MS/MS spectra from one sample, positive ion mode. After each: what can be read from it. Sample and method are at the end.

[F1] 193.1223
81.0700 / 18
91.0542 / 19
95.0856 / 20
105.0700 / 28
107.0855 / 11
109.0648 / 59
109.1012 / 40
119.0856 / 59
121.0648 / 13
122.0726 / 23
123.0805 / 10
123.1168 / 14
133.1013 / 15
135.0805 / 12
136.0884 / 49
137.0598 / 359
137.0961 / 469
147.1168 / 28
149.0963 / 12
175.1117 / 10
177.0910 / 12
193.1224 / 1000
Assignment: The ion is C12H17O2+. Retention time: 10.6 min.
Peak assignments: 91.0542 C7H7+ (C5H10O2 lost); 95.0856 C7H11+ (C5H6O2 lost); 105.0700 C8H9+ (C4H8O2 lost); 109.0648 C7H9O+ (C5H8O lost); 109.1012 C8H13+ (C4H4O2 lost); 119.0856 C9H11+ (C3H6O2 lost); 136.0884 C9H12O+•; 137.0598 C8H9O2+ (C4H8 lost); 137.0961 C9H13O+ (C3H4O lost); 147.1168 C11H15+ (CH2O2 lost); 193.1224 C12H17O2+ (precursor)

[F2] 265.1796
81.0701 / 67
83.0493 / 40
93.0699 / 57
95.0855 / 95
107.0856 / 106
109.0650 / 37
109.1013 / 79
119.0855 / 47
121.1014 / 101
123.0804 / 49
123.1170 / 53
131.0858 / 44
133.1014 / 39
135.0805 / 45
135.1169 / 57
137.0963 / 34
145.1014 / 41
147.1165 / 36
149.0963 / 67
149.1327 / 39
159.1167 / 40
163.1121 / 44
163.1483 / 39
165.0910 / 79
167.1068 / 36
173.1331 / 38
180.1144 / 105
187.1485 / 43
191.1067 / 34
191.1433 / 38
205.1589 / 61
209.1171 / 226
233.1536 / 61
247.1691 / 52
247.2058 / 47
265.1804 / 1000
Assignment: Ion C16H25O3+, likely [M+H]+ of C16H24O3; structure open. Retention time: 10.4 min.
Peak assignments: 81.0701 C6H9+ (C10H16O3 lost); 83.0493 C5H7O+ (C11H18O2 lost); 93.0699 C7H9+ (C9H16O3 lost); 95.0855 C7H11+ (C9H14O3 lost); 107.0856 C8H11+ (C8H14O3 lost); 109.0650 C7H9O+ (C9H16O2 lost); 109.1013 C8H13+ (C8H12O3 lost); 119.0855 C9H11+ (C7H14O3 lost); 121.1014 C9H13+ (C7H12O3 lost); 123.0804 C8H11O+ (C8H14O2 lost); 123.1170 C9H15+ (C7H10O3 lost); 131.0858 C10H11+ (C6H14O3 lost); 133.1014 C10H13+ (C6H12O3 lost); 135.0805 C9H11O+ (C7H14O2 lost); 135.1169 C10H15+ (C6H10O3 lost); 137.0963 C9H13O+ (C7H12O2 lost); 145.1014 C11H13+ (C5H12O3 lost); 147.1165 C11H15+ (C5H10O3 lost); 149.0963 C10H13O+ (C6H12O2 lost); 149.1327 C11H17+ (C5H8O3 lost); 159.1167 C12H15+ (C4H10O3 lost); 163.1121 C11H15O+ (C5H10O2 lost); 163.1483 C12H19+ (C4H6O3 lost); 165.0910 C10H13O2+ (C6H12O lost); 167.1068 C10H15O2+ (C6H10O lost); 173.1331 C13H17+ (C3H8O3 lost); 180.1144 C11H16O2+•; 187.1485 C14H19+ (C2H6O3 lost); 191.1067 C12H15O2+ (C4H10O lost); 191.1433 C13H19O+ (C3H6O2 lost); 205.1589 C14H21O+ (C2H4O2 lost); 209.1171 C12H17O3+ (C4H8 lost); 233.1536 C15H21O2+ (CH4O lost); 247.1691 C16H23O2+ (H2O lost); 265.1804 C16H25O3+ (precursor)

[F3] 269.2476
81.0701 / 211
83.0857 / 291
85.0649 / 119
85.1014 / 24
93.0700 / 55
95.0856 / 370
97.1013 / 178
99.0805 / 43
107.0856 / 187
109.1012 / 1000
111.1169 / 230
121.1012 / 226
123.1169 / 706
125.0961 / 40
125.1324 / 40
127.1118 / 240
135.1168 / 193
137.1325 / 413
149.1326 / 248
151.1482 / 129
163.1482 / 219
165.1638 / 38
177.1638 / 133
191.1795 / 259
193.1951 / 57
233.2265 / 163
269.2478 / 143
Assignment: Ion C17H33O2+, likely [M+H]+ of C17H32O2; structure open. Retention time: 10.5 min.
Peak assignments: 81.0701 C6H9+ (C11H24O2 lost); 83.0857 C6H11+ (C11H22O2 lost); 85.0649 C5H9O+ (C12H24O lost); 93.0700 C7H9+ (C10H24O2 lost); 95.0856 C7H11+ (C10H22O2 lost); 97.1013 C7H13+ (C10H20O2 lost); 99.0805 C6H11O+ (C11H22O lost); 107.0856 C8H11+ (C9H22O2 lost); 109.1012 C8H13+ (C9H20O2 lost); 111.1169 C8H15+ (C9H18O2 lost); 121.1012 C9H13+ (C8H20O2 lost); 123.1169 C9H15+ (C8H18O2 lost); 127.1118 C8H15O+ (C9H18O lost); 135.1168 C10H15+ (C7H18O2 lost); 137.1325 C10H17+ (C7H16O2 lost); 151.1482 C11H19+ (C6H14O2 lost); 191.1795 C14H23+ (C3H10O2 lost); 193.1951 C14H25+ (C3H8O2 lost); 233.2265 C17H29+ (2 H2O lost); 269.2478 C17H33O2+ (precursor)

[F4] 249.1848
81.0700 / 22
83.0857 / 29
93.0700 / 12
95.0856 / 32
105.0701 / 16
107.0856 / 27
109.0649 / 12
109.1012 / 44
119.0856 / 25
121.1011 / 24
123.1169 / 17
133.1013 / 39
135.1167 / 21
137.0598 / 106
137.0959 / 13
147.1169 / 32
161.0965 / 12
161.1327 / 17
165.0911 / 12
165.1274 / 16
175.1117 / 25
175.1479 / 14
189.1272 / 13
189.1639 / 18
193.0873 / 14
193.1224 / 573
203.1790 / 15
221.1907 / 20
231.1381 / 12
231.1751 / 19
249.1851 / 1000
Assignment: The ion is C16H25O2+. Retention time: 10.4 min.
Peak assignments: 83.0857 C6H11+ (C10H14O2 lost); 95.0856 C7H11+ (C9H14O2 lost); 107.0856 C8H11+ (C8H14O2 lost); 109.1012 C8H13+ (C8H12O2 lost); 119.0856 C9H11+ (C7H14O2 lost); 121.1011 C9H13+ (C7H12O2 lost); 133.1013 C10H13+ (C6H12O2 lost); 137.0598 C8H9O2+ (C8H16 lost); 147.1169 C11H15+ (C5H10O2 lost); 175.1117 C12H15O+ (C4H10O lost); 193.1224 C12H17O2+ (C4H8 lost); 249.1851 C16H25O2+ (precursor)

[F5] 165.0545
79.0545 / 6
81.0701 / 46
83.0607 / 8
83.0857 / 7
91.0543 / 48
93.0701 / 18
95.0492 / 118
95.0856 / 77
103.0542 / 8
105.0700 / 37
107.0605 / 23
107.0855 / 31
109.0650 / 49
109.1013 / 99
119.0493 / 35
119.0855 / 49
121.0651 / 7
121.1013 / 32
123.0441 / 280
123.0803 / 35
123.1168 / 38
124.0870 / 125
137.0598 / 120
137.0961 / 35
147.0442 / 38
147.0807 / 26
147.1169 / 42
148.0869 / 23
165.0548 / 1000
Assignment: The ion is C9H9O3+. Retention time: 10.4 min.
Peak assignments: 81.0701 C6H9+ (C3O3 lost); 91.0543 C7H7+ (C2H2O3 lost); 93.0701 C7H9+ (C2O3 lost); 95.0492 C6H7O+ (C3H2O2 lost); 109.0650 C7H9O+ (C2O2 lost); 119.0493 C8H7O+ (CH2O2 lost); 123.0441 C7H7O2+ (C2H2O lost); 137.0598 C8H9O2+ (CO lost); 147.0442 C9H7O2+ (H2O lost); 165.0548 C9H9O3+ (precursor)

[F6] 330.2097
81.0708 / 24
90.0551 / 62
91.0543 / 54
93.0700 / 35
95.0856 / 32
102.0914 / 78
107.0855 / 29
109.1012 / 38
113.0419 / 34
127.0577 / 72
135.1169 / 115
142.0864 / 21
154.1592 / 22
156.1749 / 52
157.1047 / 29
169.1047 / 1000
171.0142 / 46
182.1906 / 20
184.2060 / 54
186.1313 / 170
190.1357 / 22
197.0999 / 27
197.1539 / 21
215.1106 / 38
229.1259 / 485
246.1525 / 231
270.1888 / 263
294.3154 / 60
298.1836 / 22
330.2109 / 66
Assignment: Ion C17H32NO3S+, likely [M+H]+ of C17H31NO3S; structure open. Likely class: Carboxylic acids and derivatives. Retention time: 10.5 min.
Peak assignments: 90.0551 C3H8NO2+; 91.0543 C7H7+; 102.0914 C5H12NO+; 127.0577 C7H11S+; 135.1169 C10H15+ (C7H17NO3S lost); 156.1749 C10H22N+ (C7H10O3S lost); 169.1047 C10H17S+ (C7H15NO3 lost); 184.2060 C12H26N+ (C5H6O3S lost); 186.1313 C10H20NS+ (C7H12O3 lost); 229.1259 C12H21O2S+ (C5H11NO lost); 246.1525 C12H24NO2S+ (C5H8O lost); 270.1888 C15H28NOS+ (C2H4O2 lost); 330.2109 C17H32NO3S+ (precursor)

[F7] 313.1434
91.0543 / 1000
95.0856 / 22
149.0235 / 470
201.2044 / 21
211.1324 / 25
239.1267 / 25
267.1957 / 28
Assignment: The ion is C19H21O4+. Likely class: Benzene and substituted derivatives. Retention time: 10.6 min.
Peak assignments: 91.0543 C7H7+; 149.0235 C8H5O3+ (C11H16O lost)

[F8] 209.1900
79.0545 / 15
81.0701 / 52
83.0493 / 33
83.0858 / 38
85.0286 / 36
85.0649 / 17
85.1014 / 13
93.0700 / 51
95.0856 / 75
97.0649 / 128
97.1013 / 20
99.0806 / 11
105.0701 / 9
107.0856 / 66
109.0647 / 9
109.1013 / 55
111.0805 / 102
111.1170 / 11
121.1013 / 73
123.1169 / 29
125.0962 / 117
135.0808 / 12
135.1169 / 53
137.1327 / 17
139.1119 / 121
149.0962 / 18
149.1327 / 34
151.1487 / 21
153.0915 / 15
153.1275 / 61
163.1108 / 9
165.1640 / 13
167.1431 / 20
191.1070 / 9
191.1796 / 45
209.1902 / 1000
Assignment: The ion is C14H25O+. Retention time: 10.6 min.
Peak assignments: 79.0545 C6H7+ (C8H18O lost); 81.0701 C6H9+ (C8H16O lost); 83.0493 C5H7O+ (C9H18 lost); 83.0858 C6H11+ (C8H14O lost); 85.0649 C5H9O+ (C9H16 lost); 85.1014 C6H13+ (C8H12O lost); 93.0700 C7H9+ (C7H16O lost); 95.0856 C7H11+ (C7H14O lost); 97.0649 C6H9O+ (C8H16 lost); 97.1013 C7H13+ (C7H12O lost); 99.0806 C6H11O+ (C8H14 lost); 105.0701 C8H9+ (C6H16O lost); 107.0856 C8H11+ (C6H14O lost); 109.0647 C7H9O+ (C7H16 lost); 109.1013 C8H13+ (C6H12O lost); 111.0805 C7H11O+ (C7H14 lost); 111.1170 C8H15+ (C6H10O lost); 121.1013 C9H13+ (C5H12O lost); 123.1169 C9H15+ (C5H10O lost); 125.0962 C8H13O+ (C6H12 lost); 135.1169 C10H15+ (C4H10O lost); 137.1327 C10H17+ (C4H8O lost); 139.1119 C9H15O+ (C5H10 lost); 149.1327 C11H17+ (C3H8O lost); 151.1487 C11H19+ (C3H6O lost); 153.1275 C10H17O+ (C4H8 lost); 165.1640 C12H21+ (C2H4O lost); 167.1431 C11H19O+ (C3H6 lost); 191.1796 C14H23+ (H2O lost); 209.1902 C14H25O+ (precursor)

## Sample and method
Source given for the study: environmental samples
Acquired on: Q Exactive
Preparation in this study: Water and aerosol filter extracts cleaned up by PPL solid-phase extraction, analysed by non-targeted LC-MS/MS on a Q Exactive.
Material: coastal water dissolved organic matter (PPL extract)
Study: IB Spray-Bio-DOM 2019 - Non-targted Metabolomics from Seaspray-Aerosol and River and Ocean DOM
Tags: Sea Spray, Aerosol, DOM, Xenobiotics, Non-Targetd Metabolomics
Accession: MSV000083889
